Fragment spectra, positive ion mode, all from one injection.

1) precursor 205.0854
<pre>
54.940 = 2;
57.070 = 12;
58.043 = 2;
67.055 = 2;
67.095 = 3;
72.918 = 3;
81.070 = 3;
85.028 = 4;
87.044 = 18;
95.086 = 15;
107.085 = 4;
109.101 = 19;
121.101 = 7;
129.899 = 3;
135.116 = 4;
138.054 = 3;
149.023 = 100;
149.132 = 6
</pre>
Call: The ion is C12H13O3+. tR 10.6 min.
Peak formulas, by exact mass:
  57.070: C4H9+
  87.044: C4H7O2+
  121.101: C9H13+
  149.023: C8H5O3+

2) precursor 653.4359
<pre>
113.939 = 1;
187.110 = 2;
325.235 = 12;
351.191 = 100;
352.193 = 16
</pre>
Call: No annotation. tR 10.3 min.

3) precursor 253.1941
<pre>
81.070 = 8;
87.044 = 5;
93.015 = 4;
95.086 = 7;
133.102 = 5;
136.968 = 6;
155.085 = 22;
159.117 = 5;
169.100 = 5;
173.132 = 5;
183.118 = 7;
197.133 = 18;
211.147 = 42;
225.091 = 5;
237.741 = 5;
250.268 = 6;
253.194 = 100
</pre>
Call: The ion is C19H25+. Possibly formed in the source. tR 10.5 min.
Peak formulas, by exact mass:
  81.070: C6H9+
  95.086: C7H11+
  133.102: C10H13+
  155.085: C12H11+
  159.117: C12H15+
  169.100: C13H13+
  173.132: C13H17+
  183.118: C14H15+
  197.133: C15H17+
  211.147: C16H19+
  253.194: C19H25+ precursor

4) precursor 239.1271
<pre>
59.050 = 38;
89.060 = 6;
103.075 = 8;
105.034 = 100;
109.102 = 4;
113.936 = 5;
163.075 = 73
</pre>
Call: Likely formula C13H18O4 ([M+H]+, ion C13H19O4+). tR 10.3 min.
Peak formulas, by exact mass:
  59.050: C3H7O+
  89.060: C4H9O2+
  103.075: C5H11O2+
  105.034: C7H5O+
  109.102: C8H13+
  163.075: C10H11O2+
Possible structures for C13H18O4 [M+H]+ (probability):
  2-[2-(2-methoxyethoxy)ethoxy]-1-phenylethanone, COCCOCCOCC(=O)c1ccccc1 14%
  1-(2-hydroxypropoxy)propan-2-yl benzoate, CC(O)COCC(C)OC(=O)c1ccccc1 9%
  none of these 77%

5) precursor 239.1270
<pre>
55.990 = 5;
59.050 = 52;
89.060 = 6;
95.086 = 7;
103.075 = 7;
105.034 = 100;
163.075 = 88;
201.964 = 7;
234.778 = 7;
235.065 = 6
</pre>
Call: Likely formula C13H18O4 ([M+H]+, ion C13H19O4+). tR 10.5 min.
Peak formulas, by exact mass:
  59.050: C3H7O+
  89.060: C4H9O2+
  95.086: C7H11+
  103.075: C5H11O2+
  105.034: C7H5O+
  163.075: C10H11O2+
Possible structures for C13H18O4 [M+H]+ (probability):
  2-[2-(2-methoxyethoxy)ethoxy]-1-phenylethanone, COCCOCCOCC(=O)c1ccccc1 14%
  1-(2-hydroxypropoxy)propan-2-yl benzoate, CC(O)COCC(C)OC(=O)c1ccccc1 9%
  none of these 77%

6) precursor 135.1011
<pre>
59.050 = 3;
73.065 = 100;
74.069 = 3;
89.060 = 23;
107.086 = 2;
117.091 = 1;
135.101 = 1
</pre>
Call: The ion is C6H15O3+. Likely class: Organooxygen compounds. tR 10.4 min.
Peak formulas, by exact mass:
  73.065: C4H9O+
  89.060: C4H9O2+
  135.101: C6H15O3+ precursor

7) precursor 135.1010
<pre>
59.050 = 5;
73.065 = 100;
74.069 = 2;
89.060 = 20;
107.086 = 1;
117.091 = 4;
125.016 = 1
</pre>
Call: The ion is C6H15O3+. Likely class: Organooxygen compounds. tR 10.2 min.
Peak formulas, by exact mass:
  59.050: C3H7O+
  73.065: C4H9O+
  89.060: C4H9O2+

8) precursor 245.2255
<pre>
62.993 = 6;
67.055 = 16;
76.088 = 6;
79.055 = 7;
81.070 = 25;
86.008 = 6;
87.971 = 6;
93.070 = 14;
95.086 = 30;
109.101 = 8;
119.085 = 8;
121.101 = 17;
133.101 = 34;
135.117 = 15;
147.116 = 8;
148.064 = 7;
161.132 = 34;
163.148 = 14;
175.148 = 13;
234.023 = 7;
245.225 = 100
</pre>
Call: The ion is C18H29+. tR 10.5 min.
Peak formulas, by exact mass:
  67.055: C5H7+
  79.055: C6H7+
  81.070: C6H9+
  93.070: C7H9+
  95.086: C7H11+
  109.101: C8H13+
  119.085: C9H11+
  121.101: C9H13+
  133.101: C10H13+
  135.117: C10H15+
  147.116: C11H15+
  161.132: C12H17+
  163.148: C12H19+
  175.148: C13H19+
  245.225: C18H29+ precursor
Possible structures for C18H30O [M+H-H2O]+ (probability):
  octadeca-7,9,12,15-tetraen-6-ol, CCC=CCC=CCC=CC=CC(O)CCCCC 44%
  octadeca-3,6,10,12-tetraen-9-ol, CCC=CCC=CCC(O)C=CC=CCCCCC 6%
  octadeca-4,6,9,12-tetraen-3-ol, CCCCCC=CCC=CCC=CC=CC(O)CC 4%
  none of these 46%

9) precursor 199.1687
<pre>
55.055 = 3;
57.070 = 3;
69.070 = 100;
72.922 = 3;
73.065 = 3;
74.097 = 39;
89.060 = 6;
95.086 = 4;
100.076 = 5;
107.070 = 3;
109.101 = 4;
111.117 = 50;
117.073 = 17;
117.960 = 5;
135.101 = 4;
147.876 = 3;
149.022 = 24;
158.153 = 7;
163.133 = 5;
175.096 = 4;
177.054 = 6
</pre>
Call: Likely formula C12H22O2 ([M+H]+, ion C12H23O2+). tR 10.4 min.
Peak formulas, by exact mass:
  69.070: C5H9+
  109.101: C8H13+
  111.117: C8H15+

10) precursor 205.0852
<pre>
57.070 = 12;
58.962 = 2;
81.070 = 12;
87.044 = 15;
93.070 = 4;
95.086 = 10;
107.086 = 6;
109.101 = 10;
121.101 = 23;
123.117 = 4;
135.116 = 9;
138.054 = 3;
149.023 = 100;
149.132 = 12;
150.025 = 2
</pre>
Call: The ion is C12H13O3+. tR 10.2 min.
Peak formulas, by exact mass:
  57.070: C4H9+
  81.070: C6H9+
  87.044: C4H7O2+
  93.070: C7H9+
  107.086: C8H11+
  121.101: C9H13+
  149.023: C8H5O3+

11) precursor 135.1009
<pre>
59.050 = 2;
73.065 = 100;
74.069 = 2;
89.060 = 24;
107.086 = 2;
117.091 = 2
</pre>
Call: The ion is C6H15O3+. Likely class: Organooxygen compounds. tR 10.6 min.
Peak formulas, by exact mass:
  73.065: C4H9O+
  89.060: C4H9O2+

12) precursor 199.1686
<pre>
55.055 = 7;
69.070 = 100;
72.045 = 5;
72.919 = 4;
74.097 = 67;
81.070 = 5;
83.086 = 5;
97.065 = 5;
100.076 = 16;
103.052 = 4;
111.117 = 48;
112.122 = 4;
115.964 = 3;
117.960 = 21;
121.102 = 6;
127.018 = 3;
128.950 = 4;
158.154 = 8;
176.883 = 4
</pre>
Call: Likely formula C12H22O2 ([M+H]+, ion C12H23O2+). tR 10.3 min.
Peak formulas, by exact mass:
  55.055: C4H7+
  69.070: C5H9+
  81.070: C6H9+
  83.086: C6H11+
  97.065: C6H9O+
  111.117: C8H15+
  121.102: C9H13+

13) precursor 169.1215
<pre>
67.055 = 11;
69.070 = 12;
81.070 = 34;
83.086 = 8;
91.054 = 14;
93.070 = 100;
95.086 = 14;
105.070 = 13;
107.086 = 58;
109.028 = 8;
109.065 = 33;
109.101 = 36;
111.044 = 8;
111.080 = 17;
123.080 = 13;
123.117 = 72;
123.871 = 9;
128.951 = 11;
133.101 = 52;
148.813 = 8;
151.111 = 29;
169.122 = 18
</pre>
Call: The ion is C10H17O2+. tR 10.3 min.
Peak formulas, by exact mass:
  67.055: C5H7+
  69.070: C5H9+
  81.070: C6H9+
  83.086: C6H11+
  91.054: C7H7+
  93.070: C7H9+
  95.086: C7H11+
  105.070: C8H9+
  107.086: C8H11+
  109.065: C7H9O+
  109.101: C8H13+
  111.044: C6H7O2+
  111.080: C7H11O+
  123.080: C8H11O+
  123.117: C9H15+
  133.101: C10H13+
  151.111: C10H15O+
  169.122: C10H17O2+ precursor

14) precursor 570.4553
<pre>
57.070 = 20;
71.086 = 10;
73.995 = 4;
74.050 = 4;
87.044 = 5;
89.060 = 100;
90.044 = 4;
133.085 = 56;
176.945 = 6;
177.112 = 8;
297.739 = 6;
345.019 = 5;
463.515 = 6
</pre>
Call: Likely formula C29H60O9 ([M+NH4]+, ion C29H64NO9+). tR 10.3 min.
Peak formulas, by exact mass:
  57.070: C4H9+
  71.086: C5H11+
  87.044: C4H7O2+
  89.060: C4H9O2+
  133.085: C6H13O3+
  177.112: C8H17O4+
Possible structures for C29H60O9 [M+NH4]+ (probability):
  CCCCCCCCCCCC(C)OCCOCCOCCOCCOCCOCCOCCOCCO 26%
  CCCCCCCCCCCCCOCCOCCOCCOCCOCCOCCOCCOCCO 14%
  CCCCCCCCCCC(CC)OCCOCCOCCOCCOCCOCCOCCOCCO (in silico) 4%
  CCCCCCC(CCCCCC)OCCOCCOCCOCCOCCOCCOCCOCCO (in silico) 3%
  none of these 53%

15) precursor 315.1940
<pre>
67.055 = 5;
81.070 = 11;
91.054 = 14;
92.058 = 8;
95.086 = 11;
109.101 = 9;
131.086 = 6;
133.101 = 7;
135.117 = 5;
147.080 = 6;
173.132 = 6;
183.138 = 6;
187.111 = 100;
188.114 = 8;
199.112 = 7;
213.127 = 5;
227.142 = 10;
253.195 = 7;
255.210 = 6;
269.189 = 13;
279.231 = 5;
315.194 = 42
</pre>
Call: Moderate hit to 1,4a-dimethyl-9-oxo-7-propan-2-yl-3,4,10,10a-tetrahydro-2H-phenanthrene-1-carboxylic acid, CC(C)c1ccc2c(c1)C(=O)CC1C(C)(C(=O)O)CCCC21C; C20H26O3 as [M+H]+. The formula is firmer than the structure. tR 10.3 min.
Peak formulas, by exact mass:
  131.086: C10H11+
  147.080: C10H11O+
  173.132: C13H17+
  187.111: C13H15O+
  199.112: C14H15O+
  213.127: C15H17O+
  269.189: C19H25O+
  315.194: C20H27O3+ precursor

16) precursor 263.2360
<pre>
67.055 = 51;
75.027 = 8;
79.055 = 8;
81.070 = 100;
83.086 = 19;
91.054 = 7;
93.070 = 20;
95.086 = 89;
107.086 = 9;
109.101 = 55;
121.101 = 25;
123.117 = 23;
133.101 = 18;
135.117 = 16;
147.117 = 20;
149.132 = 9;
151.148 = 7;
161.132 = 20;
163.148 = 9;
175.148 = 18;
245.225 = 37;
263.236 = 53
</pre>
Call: The ion is C18H31O+. Likely class: Fatty Acyls. tR 10.5 min.
Peak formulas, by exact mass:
  67.055: C5H7+
  79.055: C6H7+
  81.070: C6H9+
  83.086: C6H11+
  91.054: C7H7+
  93.070: C7H9+
  95.086: C7H11+
  107.086: C8H11+
  109.101: C8H13+
  121.101: C9H13+
  123.117: C9H15+
  133.101: C10H13+
  135.117: C10H15+
  147.117: C11H15+
  149.132: C11H17+
  151.148: C11H19+
  161.132: C12H17+
  163.148: C12H19+
  175.148: C13H19+
  245.225: C18H29+
  263.236: C18H31O+ precursor

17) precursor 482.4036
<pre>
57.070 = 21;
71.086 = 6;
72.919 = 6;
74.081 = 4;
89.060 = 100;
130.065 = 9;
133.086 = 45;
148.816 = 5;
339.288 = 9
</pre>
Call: Likely formula C25H52O7 ([M+NH4]+, ion C25H56NO7+). Likely class: Organooxygen compounds. tR 10.5 min.
Peak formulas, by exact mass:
  57.070: C4H9+
  71.086: C5H11+
Possible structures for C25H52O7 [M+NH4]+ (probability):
  CCCCCCCCCCCCCOCCOCCOCCOCCOCCOCCO 30%
  CC(C)CCCCCCCCCCOCCOCCOCCOCCOCCOCCO 11%
  none of these 59%

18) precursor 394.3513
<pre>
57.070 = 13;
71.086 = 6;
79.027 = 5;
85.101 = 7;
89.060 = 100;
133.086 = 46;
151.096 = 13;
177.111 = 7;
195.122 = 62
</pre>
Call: Likely formula C21H44O5 ([M+NH4]+, ion C21H48NO5+). Likely class: Organooxygen compounds. tR 10.5 min.
Peak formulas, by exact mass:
  57.070: C4H9+
  71.086: C5H11+
  85.101: C6H13+
  151.096: C6H15O4+
  195.122: C8H19O5+
Possible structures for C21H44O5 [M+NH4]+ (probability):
  2-[2-[2-(2-tridecoxyethoxy)ethoxy]ethoxy]ethanol, CCCCCCCCCCCCCOCCOCCOCCOCCO 13%
  2-[2-[2-(2-tridecan-7-yloxyethoxy)ethoxy]ethoxy]ethanol, CCCCCCC(CCCCCC)OCCOCCOCCOCCO 6%
  CCCCCCCCCCCC(C)OCCOCCOCCOCCO (in silico) 4%
  none of these 77%

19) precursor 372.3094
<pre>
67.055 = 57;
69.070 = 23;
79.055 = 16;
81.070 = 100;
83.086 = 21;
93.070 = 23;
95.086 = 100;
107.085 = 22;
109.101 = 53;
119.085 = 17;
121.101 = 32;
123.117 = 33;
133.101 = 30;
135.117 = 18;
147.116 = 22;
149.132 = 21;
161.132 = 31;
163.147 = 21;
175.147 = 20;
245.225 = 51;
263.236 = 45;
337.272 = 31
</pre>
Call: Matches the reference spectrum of MG 18:2: C21H38O4, ion [M+NH4]+. tR 10.5 min.
Peak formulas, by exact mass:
  79.055: C6H7+
  81.070: C6H9+
  83.086: C6H11+
  93.070: C7H9+
  95.086: C7H11+
  107.085: C8H11+
  109.101: C8H13+
  119.085: C9H11+
  121.101: C9H13+
  123.117: C9H15+
  133.101: C10H13+
  135.117: C10H15+
  147.116: C11H15+
  149.132: C11H17+
  161.132: C12H17+
  163.147: C12H19+
  175.147: C13H19+
  245.225: C18H29+
  263.236: C18H31O+
  337.272: C21H37O3+

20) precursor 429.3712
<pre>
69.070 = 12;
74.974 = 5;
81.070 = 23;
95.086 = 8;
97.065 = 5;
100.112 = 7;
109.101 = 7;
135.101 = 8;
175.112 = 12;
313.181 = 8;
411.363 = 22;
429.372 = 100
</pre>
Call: The ion is C29H49O2+. tR 10.4 min.
Peak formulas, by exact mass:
  69.070: C5H9+
  81.070: C6H9+
  95.086: C7H11+
  97.065: C6H9O+
  109.101: C8H13+
  175.112: C12H15O+
  411.363: C29H47O+
  429.372: C29H49O2+ precursor

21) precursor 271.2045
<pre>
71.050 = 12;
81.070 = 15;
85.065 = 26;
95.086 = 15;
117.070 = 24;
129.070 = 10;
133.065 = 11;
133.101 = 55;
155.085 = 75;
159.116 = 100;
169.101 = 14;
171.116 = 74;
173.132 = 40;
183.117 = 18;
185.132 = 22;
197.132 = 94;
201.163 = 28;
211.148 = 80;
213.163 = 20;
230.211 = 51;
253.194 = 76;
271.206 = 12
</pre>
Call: The ion is C19H27O+. tR 10.5 min.
Peak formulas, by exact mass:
  71.050: C4H7O+
  81.070: C6H9+
  85.065: C5H9O+
  95.086: C7H11+
  117.070: C9H9+
  129.070: C10H9+
  133.065: C9H9O+
  133.101: C10H13+
  155.085: C12H11+
  159.116: C12H15+
  169.101: C13H13+
  171.116: C13H15+
  173.132: C13H17+
  183.117: C14H15+
  185.132: C14H17+
  197.132: C15H17+
  201.163: C15H21+
  211.148: C16H19+
  213.163: C16H21+
  253.194: C19H25+
  271.206: C19H27O+ precursor

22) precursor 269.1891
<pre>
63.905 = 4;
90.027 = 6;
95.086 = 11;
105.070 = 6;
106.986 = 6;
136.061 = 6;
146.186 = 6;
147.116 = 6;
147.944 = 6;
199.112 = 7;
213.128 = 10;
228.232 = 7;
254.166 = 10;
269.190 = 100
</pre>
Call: The ion is C19H25O+. tR 10.2 min.
Peak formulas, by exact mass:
  95.086: C7H11+
  105.070: C8H9+
  147.116: C11H15+
  199.112: C14H15O+
  213.128: C15H17O+
  254.166: C18H22O+•
  269.190: C19H25O+ precursor

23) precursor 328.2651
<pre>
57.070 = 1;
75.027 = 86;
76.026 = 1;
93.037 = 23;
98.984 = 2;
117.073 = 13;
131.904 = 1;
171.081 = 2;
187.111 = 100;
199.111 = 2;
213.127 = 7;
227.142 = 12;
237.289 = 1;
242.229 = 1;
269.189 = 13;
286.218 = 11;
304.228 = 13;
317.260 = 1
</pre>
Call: Unknown. tR 10.4 min.

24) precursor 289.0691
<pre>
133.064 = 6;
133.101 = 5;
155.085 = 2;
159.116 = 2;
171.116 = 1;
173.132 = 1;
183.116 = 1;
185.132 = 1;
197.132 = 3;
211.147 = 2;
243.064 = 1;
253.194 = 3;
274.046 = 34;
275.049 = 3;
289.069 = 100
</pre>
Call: Likely formula C15H12O6 ([M+H]+, ion C15H13O6+). Likely class: Benzopyrans. tR 10.6 min.
Peak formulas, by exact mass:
  133.064: C9H9O+
  155.085: C12H11+
  274.046: C14H10O6+•
  289.069: C15H13O6+ precursor

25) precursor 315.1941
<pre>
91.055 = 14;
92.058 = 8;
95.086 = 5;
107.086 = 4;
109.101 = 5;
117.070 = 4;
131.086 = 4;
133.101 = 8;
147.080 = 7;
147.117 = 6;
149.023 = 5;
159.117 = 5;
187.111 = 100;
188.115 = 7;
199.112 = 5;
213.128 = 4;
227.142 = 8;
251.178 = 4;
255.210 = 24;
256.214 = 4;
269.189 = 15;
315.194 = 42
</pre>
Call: Formula C20H26O3, ion [M+H]+. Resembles 1,4a-dimethyl-9-oxo-7-propan-2-yl-3,4,10,10a-tetrahydro-2H-phenanthrene-1-carboxylic acid (c12cc(C(C)C)ccc1C1(C)CCCC(C)(C(=O)O)C1CC2=O) but not peak for peak; possibly an isomer. Compound class: Lipids and lipid-like molecules > Prenol lipids. tR 10.4 min.
Peak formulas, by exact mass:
  131.086: C10H11+
  147.080: C10H11O+
  187.111: C13H15O+
  199.112: C14H15O+
  213.128: C15H17O+
  227.142: C16H19O+
  269.189: C19H25O+
  315.194: C20H27O3+ precursor

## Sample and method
Listed for the study as a whole: Bacteria, Fungi
Acquired on: Q Exactive Plus
This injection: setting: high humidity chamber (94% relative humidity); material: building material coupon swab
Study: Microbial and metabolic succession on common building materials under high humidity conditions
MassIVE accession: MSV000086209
